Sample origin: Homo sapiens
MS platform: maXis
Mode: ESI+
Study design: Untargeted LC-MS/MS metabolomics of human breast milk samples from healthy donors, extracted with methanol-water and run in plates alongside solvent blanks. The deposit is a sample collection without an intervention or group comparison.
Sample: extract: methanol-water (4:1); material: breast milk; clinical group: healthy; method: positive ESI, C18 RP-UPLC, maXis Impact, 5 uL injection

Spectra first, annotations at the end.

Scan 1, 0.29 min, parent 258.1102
strong (>30%): 125.000 [C2H6O4P+ (C6H15NO2 lost)] 184.074 [C5H15NO4P+ phosphocholine head group] 104.107 [C5H14NO+ choline]
medium (5-30%): 98.986 166.061 185.077 86.098
weak (<5%): 143.008 258.110 [C8H21NO6P+ (precursor)] 105.110
Scan 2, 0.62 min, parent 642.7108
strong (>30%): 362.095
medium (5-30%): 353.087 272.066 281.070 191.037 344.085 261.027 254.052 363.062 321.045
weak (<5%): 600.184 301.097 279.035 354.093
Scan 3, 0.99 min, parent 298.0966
strong (>30%): 136.062 [C5H6N5+ (C6H10O3S lost)]
medium (5-30%): 164.094 [C9H12N2O+•] 189.011 [C9H5N2OS+ (C2H11N3O2 lost)] 252.917 200.922 172.939 137.067 136.093 155.019 201.054 131.007 102.972 210.935 101.058
Scan 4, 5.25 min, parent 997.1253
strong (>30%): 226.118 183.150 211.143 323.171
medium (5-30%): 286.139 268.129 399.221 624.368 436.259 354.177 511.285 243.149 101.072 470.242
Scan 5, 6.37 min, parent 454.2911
strong (>30%): 313.274 [C19H37O3+ (C2H8NO4P lost)]
medium (5-30%): 314.276 257.243 275.254 239.241
weak (<5%): 315.278 282.286 121.023 352.955 146.100 99.108 261.092 267.929 361.031
Scan 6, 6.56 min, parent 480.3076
strong (>30%): 339.288 [C21H39O3+ (C2H8NO4P lost)]
medium (5-30%): 340.293 308.295 [C20H38NO+ (C3H9O6P lost)] 95.084 109.102 165.164 [C12H21+] 267.256 128.960 263.245 295.207
weak (<5%): 131.003 140.075 379.036 135.115
Scan 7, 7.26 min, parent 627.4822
strong (>30%): 325.235 [C17H34NaO4+]
medium (5-30%): 624.033 326.241 625.031 350.318 339.287 [C19H40NaO3+] 267.159 [C15H23O4+] 151.990 370.067
weak (<5%): 583.031 283.162 324.829 513.052 560.020
Scan 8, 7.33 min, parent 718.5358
strong (>30%): 577.516 [C37H69O4+ (C2H8NO4P lost)] 578.526 [C33H73NO4P+ (C6H4O4 lost)]
medium (5-30%): 184.076 [C12H10NO+] 182.949 339.308 265.255 472.298 435.077 546.986 308.296 [C20H38NO+] 525.791 579.531 610.051 125.002

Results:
1 (258.1102): Glycero-3-phosphocholine, C8H20NO6P, [M+H]+, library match (level 2). SMILES O(CC[N+](C)(C)C)P(=O)([O-])OCC(O)CO
2 (642.7108): Unknown.
3 (298.0966): Ion C11H16N5O3S+, likely [M+H]+ of C11H15N5O3S; structure open. Confidence 0.92.
Possible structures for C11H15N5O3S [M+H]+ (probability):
5'-methylthioadenosine, CSCC1OC(n2cnc3c(N)ncnc32)C(O)C1O 26%
CC1(n2cnc3c(N)ncnc32)OC(CO)C(O)C1S 3%
something else 71%
4 (997.1253): No annotation.
5 (454.2911): lysophosphatidylethanolamine; LPE 16:0; C21H44NO7P; [M+H]+. Branching and the place of the chain on the backbone are not determined.
6 (480.3076): Fragments are those of a lysophosphatidylethanolamine. Mass fits LPE 18:1, C23H46NO7P, as [M+H]+. The chain is known only by its carbons and double bonds.
7 (627.4822): The ion is C34H68NaO8+. Confidence 0.93.
8 (718.5358): The ion is C39H77NO8P+. Class: Glycerophospholipids. Confidence 0.99.
